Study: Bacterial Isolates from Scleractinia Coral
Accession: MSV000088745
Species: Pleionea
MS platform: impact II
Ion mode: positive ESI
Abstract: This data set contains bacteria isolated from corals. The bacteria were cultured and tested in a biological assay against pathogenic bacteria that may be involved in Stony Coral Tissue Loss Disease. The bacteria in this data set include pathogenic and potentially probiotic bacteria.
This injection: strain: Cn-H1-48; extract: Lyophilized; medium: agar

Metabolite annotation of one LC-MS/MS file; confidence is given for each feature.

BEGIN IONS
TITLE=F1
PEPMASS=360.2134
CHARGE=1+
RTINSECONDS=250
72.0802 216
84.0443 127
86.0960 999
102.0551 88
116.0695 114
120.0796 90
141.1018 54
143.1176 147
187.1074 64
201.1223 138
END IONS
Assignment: Ion C16H30N3O6+, likely [M+H]+ of C16H29N3O6; structure open. (p = 0.95).
Fragment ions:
m/z 201.1223 C9H17N2O3+
m/z 187.1074 C8H15N2O3+
m/z 143.1176 C7H15N2O+
m/z 141.1018 C7H13N2O+
m/z 116.0695 C5H10NO2+
m/z 102.0551 C4H8NO2+
m/z 86.0960 C5H12N+
m/z 84.0443 C4H6NO+
m/z 72.0802 C4H10N+

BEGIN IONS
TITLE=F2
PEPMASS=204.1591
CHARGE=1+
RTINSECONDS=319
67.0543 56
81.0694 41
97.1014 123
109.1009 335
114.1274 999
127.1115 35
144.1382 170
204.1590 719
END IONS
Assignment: Ion C10H22NO3+, likely [M+H]+ of C10H21NO3; structure open. Class: Carboxylic acids and derivatives. (p = 0.98).
Structure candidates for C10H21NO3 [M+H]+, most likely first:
CCCCCCC(N)C(O)C(=O)OC (in silico), p=0.11
other, p=0.89
Fragment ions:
m/z 204.1590 precursor
m/z 144.1382 C8H18NO+
m/z 114.1274 C7H16N+
m/z 109.1009 C8H13+
m/z 97.1014 C7H13+
m/z 81.0694 C6H9+
m/z 67.0543 C5H7+

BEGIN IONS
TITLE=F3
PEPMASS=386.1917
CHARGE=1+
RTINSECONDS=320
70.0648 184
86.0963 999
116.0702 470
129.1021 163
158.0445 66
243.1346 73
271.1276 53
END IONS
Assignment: Ion C17H28N3O7+, likely [M+H]+ of C17H27N3O7; structure open. Class: Carboxylic acids and derivatives. (p = 0.98).
Fragment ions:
m/z 271.1276 C12H19N2O5+
m/z 243.1346 C11H19N2O4+
m/z 158.0445 C6H8NO4+
m/z 129.1021 C6H13N2O+
m/z 116.0702 C5H10NO2+
m/z 86.0963 C5H12N+
m/z 70.0648 C4H8N+

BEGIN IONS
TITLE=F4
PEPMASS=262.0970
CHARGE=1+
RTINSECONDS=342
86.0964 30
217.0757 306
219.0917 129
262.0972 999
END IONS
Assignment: Ion C16H12N3O+, likely [M+H]+ of C16H11N3O; structure open. (p = 0.92).
Fragment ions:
m/z 262.0972 precursor
m/z 219.0917 C15H11N2+
m/z 217.0757 C15H9N2+

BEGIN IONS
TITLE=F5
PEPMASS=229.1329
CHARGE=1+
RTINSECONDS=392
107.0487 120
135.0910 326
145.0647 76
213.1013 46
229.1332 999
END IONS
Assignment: Ion C14H17N2O+, likely [M+H]+ of C14H16N2O; structure open. (p = 0.96).
Structure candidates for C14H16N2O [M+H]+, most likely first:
Bacillipyrazine A, Cc1nc(C)c(Cc2ccc(O)cc2)nc1C, p=0.37
other, p=0.63
Fragment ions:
m/z 229.1332 precursor
m/z 213.1013 C13H13N2O+
m/z 145.0647 C10H9O+
m/z 135.0910 C8H11N2+
m/z 107.0487 C7H7O+

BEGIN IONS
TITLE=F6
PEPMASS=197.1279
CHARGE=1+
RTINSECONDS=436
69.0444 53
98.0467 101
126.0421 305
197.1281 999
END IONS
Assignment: Ion C10H17N2O2+, likely [M+H]+ of C10H16N2O2; structure open. (p = 0.98).
Fragment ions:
m/z 197.1281 precursor
m/z 126.0421 C5H6N2O2+•
m/z 69.0444 C3H5N2+

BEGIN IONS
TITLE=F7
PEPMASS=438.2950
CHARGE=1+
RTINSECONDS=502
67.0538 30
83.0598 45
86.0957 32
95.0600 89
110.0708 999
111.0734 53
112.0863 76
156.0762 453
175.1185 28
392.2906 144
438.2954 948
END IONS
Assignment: Ion C23H40N3O5+, likely [M+H]+ of C23H39N3O5; structure open. Class: Carboxylic acids and derivatives. (p = 0.95).
Structure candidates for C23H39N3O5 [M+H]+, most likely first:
O=C(O)CCCCCCCCCCCCCCCC(=O)NC(Cc1cnc[nH]1)C(=O)O (in silico), p=0.12
CCCCCCCCOC(=O)CCCCCCCC(=O)NC(Cc1cnc[nH]1)C(=O)O (in silico), p=0.04
other, p=0.84
Fragment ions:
m/z 438.2954 precursor
m/z 392.2906 C22H38N3O3+
m/z 156.0762 C6H10N3O2+
m/z 112.0863 C5H10N3+
m/z 110.0708 C5H8N3+
m/z 95.0600 C5H7N2+
m/z 83.0598 C4H7N2+

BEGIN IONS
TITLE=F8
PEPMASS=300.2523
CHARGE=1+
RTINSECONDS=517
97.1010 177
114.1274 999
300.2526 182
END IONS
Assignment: The ion is C17H34NO3+. (p = 0.98).
Fragment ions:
m/z 300.2526 precursor
m/z 114.1274 C7H16N+
m/z 97.1010 C7H13+

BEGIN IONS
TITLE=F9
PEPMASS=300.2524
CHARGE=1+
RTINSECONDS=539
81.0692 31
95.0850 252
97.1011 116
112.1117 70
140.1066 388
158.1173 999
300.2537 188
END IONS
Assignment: Ion C17H34NO3+, likely [M+H]+ of C17H33NO3; structure open. (p = 0.92).
Fragment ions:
m/z 300.2537 precursor
m/z 158.1173 C8H16NO2+
m/z 140.1066 C8H14NO+
m/z 112.1117 C7H14N+
m/z 97.1011 C7H13+
m/z 95.0850 C7H11+

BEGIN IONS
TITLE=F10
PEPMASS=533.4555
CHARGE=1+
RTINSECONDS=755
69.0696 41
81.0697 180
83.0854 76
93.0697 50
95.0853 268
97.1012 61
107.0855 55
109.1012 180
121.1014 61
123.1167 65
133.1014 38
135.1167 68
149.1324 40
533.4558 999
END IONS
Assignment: Ion formula probably C34H61O4+. (p = 0.58).
Fragment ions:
m/z 533.4558 precursor
m/z 149.1324 C11H17+
m/z 135.1167 C10H15+
m/z 133.1014 C10H13+
m/z 123.1167 C9H15+
m/z 121.1014 C9H13+
m/z 109.1012 C8H13+
m/z 107.0855 C8H11+
m/z 97.1012 C7H13+
m/z 95.0853 C7H11+
m/z 93.0697 C7H9+
m/z 83.0854 C6H11+
m/z 81.0697 C6H9+
m/z 69.0696 C5H9+

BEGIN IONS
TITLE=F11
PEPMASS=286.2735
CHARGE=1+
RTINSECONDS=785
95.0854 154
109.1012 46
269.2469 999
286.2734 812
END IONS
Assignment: The ion is C17H36NO2+. (p = 1.00).
Fragment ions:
m/z 286.2734 precursor
m/z 269.2469 C17H33O2+
m/z 109.1012 C8H13+
m/z 95.0854 C7H11+

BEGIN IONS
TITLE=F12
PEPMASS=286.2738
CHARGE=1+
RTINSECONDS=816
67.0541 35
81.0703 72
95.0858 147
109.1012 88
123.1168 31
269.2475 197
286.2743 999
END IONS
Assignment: The ion is C17H36NO2+. Class: Organonitrogen compounds. (p = 1.00).
Fragment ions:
m/z 286.2743 precursor
m/z 269.2475 C17H33O2+
m/z 123.1168 C9H15+
m/z 109.1012 C8H13+
m/z 95.0858 C7H11+
m/z 81.0703 C6H9+
m/z 67.0541 C5H7+

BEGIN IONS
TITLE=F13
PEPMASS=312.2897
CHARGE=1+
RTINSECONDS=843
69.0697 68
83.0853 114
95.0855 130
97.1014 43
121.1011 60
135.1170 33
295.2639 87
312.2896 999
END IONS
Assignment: The ion is C19H38NO2+. (p = 1.00).
Fragment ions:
m/z 312.2896 precursor
m/z 295.2639 C19H35O2+
m/z 135.1170 C10H15+
m/z 121.1011 C9H13+
m/z 97.1014 C7H13+
m/z 95.0855 C7H11+
m/z 83.0853 C6H11+
m/z 69.0697 C5H9+

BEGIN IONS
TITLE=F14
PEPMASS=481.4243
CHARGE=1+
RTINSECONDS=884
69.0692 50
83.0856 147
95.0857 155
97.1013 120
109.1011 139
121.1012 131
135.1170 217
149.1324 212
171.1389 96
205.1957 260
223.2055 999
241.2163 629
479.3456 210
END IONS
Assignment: The ion is C30H57O4+. (p = 0.94).
Fragment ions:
m/z 241.2163 C15H29O2+
m/z 223.2055 C15H27O+
m/z 205.1957 C15H25+
m/z 171.1389 C10H19O2+
m/z 149.1324 C11H17+
m/z 135.1170 C10H15+
m/z 121.1012 C9H13+
m/z 109.1011 C8H13+
m/z 97.1013 C7H13+
m/z 95.0857 C7H11+
m/z 83.0856 C6H11+
m/z 69.0692 C5H9+

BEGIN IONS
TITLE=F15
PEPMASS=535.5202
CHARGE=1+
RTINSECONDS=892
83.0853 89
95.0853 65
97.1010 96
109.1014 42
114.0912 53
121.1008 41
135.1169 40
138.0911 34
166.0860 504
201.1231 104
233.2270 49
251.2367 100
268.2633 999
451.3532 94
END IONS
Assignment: The ion is C34H67N2O2+. (p = 0.94).
Fragment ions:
m/z 268.2633 C17H34NO+
m/z 251.2367 C17H31O+
m/z 233.2270 C17H29+
m/z 166.0860 C9H12NO2+
m/z 121.1008 C9H13+
m/z 114.0912 C6H12NO+
m/z 109.1014 C8H13+
m/z 97.1010 C7H13+
m/z 95.0853 C7H11+
m/z 83.0853 C6H11+

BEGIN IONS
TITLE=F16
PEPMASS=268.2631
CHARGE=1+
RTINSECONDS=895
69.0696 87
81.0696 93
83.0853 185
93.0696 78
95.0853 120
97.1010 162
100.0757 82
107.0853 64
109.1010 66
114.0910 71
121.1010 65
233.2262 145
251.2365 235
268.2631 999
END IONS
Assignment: The ion is C17H34NO+. Class: Fatty Acyls. (p = 1.00).
Fragment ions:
m/z 268.2631 precursor
m/z 251.2365 C17H31O+
m/z 233.2262 C17H29+
m/z 121.1010 C9H13+
m/z 114.0910 C6H12NO+
m/z 109.1010 C8H13+
m/z 107.0853 C8H11+
m/z 100.0757 C5H10NO+
m/z 97.1010 C7H13+
m/z 95.0853 C7H11+
m/z 93.0696 C7H9+
m/z 83.0853 C6H11+
m/z 81.0696 C6H9+
m/z 69.0696 C5H9+

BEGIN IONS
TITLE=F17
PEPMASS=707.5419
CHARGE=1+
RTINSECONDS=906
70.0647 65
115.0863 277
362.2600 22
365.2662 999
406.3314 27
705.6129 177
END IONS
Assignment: Lipid MG 17:1 (C20H38O4, [2M+Na]+); chains and positions are not fixed. Another ion of the same compound would help confirm this. (p = 0.91)

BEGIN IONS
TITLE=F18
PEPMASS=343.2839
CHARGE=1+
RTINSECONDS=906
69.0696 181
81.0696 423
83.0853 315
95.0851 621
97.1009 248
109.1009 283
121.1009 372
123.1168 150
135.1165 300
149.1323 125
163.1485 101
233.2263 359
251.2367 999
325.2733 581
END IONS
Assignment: Lipid MG 17:1 (C20H38O4, [M+H]+); chains and positions are not fixed. (p = 0.96).
Fragment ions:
m/z 325.2733 C20H37O3+
m/z 251.2367 C17H31O+
m/z 233.2263 C17H29+
m/z 163.1485 C12H19+
m/z 149.1323 C11H17+
m/z 135.1165 C10H15+
m/z 123.1168 C9H15+
m/z 121.1009 C9H13+
m/z 109.1009 C8H13+
m/z 97.1009 C7H13+
m/z 95.0851 C7H11+
m/z 83.0853 C6H11+
m/z 81.0696 C6H9+
m/z 69.0696 C5H9+

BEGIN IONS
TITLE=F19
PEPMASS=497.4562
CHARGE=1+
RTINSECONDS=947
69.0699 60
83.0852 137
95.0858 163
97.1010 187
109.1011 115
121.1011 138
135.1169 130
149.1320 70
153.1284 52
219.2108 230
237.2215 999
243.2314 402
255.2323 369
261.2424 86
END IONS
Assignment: The ion is C31H61O4+. Class: Fatty Acyls. (p = 0.98).
Fragment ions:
m/z 261.2424 C15H33O3+
m/z 255.2323 C16H31O2+
m/z 243.2314 C15H31O2+
m/z 237.2215 C16H29O+
m/z 219.2108 C16H27+
m/z 149.1320 C11H17+
m/z 135.1169 C10H15+
m/z 121.1011 C9H13+
m/z 109.1011 C8H13+
m/z 97.1010 C7H13+
m/z 95.0858 C7H11+
m/z 83.0852 C6H11+
m/z 69.0699 C5H9+

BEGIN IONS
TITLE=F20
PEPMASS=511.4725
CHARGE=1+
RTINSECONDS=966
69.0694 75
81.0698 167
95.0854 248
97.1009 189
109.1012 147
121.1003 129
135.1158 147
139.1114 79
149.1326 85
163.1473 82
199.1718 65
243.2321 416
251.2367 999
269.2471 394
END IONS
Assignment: The ion is C32H63O4+. Class: Fatty Acyls. (p = 0.99).
Fragment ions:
m/z 269.2471 C17H33O2+
m/z 251.2367 C17H31O+
m/z 243.2321 C15H31O2+
m/z 163.1473 C12H19+
m/z 149.1326 C11H17+
m/z 139.1114 C9H15O+
m/z 135.1158 C10H15+
m/z 121.1003 C9H13+
m/z 109.1012 C8H13+
m/z 97.1009 C7H13+
m/z 95.0854 C7H11+
m/z 81.0698 C6H9+
m/z 69.0694 C5H9+

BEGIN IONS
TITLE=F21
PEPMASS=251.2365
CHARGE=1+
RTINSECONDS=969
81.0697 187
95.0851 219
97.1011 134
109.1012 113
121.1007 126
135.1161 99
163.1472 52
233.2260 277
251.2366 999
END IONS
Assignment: The ion is C17H31O+. (p = 1.00).
Fragment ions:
m/z 251.2366 precursor
m/z 233.2260 C17H29+
m/z 163.1472 C12H19+
m/z 135.1161 C10H15+
m/z 121.1007 C9H13+
m/z 109.1012 C8H13+
m/z 97.1011 C7H13+
m/z 95.0851 C7H11+
m/z 81.0697 C6H9+

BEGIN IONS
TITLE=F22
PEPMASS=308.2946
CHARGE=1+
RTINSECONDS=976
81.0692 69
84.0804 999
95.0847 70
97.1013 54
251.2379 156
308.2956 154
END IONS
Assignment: Ion C20H38NO+, likely [M+H]+ of C20H37NO; structure open. (p = 0.89).
Fragment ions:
m/z 308.2956 precursor
m/z 251.2379 C17H31O+
m/z 97.1013 C7H13+
m/z 95.0847 C7H11+
m/z 84.0804 C5H10N+
m/z 81.0692 C6H9+

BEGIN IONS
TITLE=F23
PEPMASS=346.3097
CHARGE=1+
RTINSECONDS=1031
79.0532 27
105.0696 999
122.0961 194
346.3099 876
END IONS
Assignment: Ion C23H40NO+, likely [M+H]+ of C23H39NO; structure open. Class: Fatty Acyls. (p = 1.00).
Fragment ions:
m/z 346.3099 precursor
m/z 122.0961 C8H12N+
m/z 105.0696 C8H9+

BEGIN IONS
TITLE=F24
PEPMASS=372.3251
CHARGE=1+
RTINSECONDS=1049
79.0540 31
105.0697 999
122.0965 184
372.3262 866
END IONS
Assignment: Ion C25H42NO+, likely [M+H]+ of C25H41NO; structure open. Class: Benzene and substituted derivatives. (p = 0.97).
Fragment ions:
m/z 372.3262 precursor
m/z 122.0965 C8H12N+
m/z 105.0697 C8H9+

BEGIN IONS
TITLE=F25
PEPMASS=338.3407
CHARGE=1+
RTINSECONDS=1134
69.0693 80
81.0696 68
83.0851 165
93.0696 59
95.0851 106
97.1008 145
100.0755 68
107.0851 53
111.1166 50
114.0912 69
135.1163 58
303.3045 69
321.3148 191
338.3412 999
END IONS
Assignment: The ion is C22H44NO+. Class: Fatty Acyls. May be an in-source fragment. (p = 1.00).
Fragment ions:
m/z 338.3412 precursor
m/z 321.3148 C22H41O+
m/z 303.3045 C22H39+
m/z 135.1163 C10H15+
m/z 114.0912 C6H12NO+
m/z 111.1166 C8H15+
m/z 107.0851 C8H11+
m/z 100.0755 C5H10NO+
m/z 97.1008 C7H13+
m/z 95.0851 C7H11+
m/z 93.0696 C7H9+
m/z 83.0851 C6H11+
m/z 81.0696 C6H9+
m/z 69.0693 C5H9+

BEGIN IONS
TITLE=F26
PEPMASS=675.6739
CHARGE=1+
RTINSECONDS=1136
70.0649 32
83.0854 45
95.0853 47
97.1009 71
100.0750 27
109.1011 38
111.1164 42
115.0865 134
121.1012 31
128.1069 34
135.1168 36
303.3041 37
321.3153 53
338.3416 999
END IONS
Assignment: The ion is C44H87N2O2+. Class: Fatty Acyls. (p = 0.99).
Fragment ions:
m/z 338.3416 C22H44NO+
m/z 321.3153 C22H41O+
m/z 115.0865 C5H11N2O+
m/z 111.1164 C8H15+
m/z 97.1009 C7H13+
m/z 95.0853 C7H11+
m/z 83.0854 C6H11+

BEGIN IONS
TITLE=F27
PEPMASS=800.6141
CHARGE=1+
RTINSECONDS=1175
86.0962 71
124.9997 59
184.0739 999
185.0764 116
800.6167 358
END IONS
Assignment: The ion is C45H87NO8P+. Class: Glycerophospholipids. (p = 1.00).
Fragment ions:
m/z 800.6167 precursor
m/z 184.0739 C5H15NO4P+
m/z 124.9997 C2H6O4P+
m/z 86.0962 C5H12N+

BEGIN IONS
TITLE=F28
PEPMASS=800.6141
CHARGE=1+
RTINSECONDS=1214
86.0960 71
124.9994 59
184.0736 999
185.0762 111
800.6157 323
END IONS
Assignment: The ion is C45H87NO8P+. Class: Glycerophospholipids. (p = 1.00).
Fragment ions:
m/z 800.6157 precursor
m/z 184.0736 C5H15NO4P+
m/z 124.9994 C2H6O4P+
m/z 86.0960 C5H12N+

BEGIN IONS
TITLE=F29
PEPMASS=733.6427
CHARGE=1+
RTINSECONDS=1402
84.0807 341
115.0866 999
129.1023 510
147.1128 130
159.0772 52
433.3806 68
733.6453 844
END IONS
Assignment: Ion C45H85N2O5+, likely [M+H]+ of C45H84N2O5; structure open. Class: Carboxylic acids and derivatives. (p = 0.95).
Structure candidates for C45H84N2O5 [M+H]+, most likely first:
CCCCCCCCCC=CCCCCCCCC(=O)OC(C=CCCCCCCCCC)CCCCCCCCC(=O)NC(CCCN)C(=O)O, p=0.30
CCCCCCCC=CCCCC(CCCCCCCC(=O)NC(CCCN)C(=O)O)OC(=O)CCCCCCCC=CCCCCCCCCC (in silico), p=0.06
CCCCCCC=CCC=CCCCCCCCCCC(=O)OC(CCCCCCCCCC)CCCCCCCC(=O)NC(CCCN)C(=O)O, p=0.03
CCCCCC=CCC=CCCCCCCCC(=O)OC(CCCCCCCCCCCCC)CCCCCCCC(=O)NC(CCCN)C(=O)O, p=0.03
other, p=0.58
Fragment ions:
m/z 733.6453 precursor
m/z 433.3806 C27H49N2O2+
m/z 159.0772 C6H11N2O3+
m/z 147.1128 C6H15N2O2+
m/z 129.1023 C6H13N2O+
m/z 115.0866 C5H11N2O+
m/z 84.0807 C5H10N+
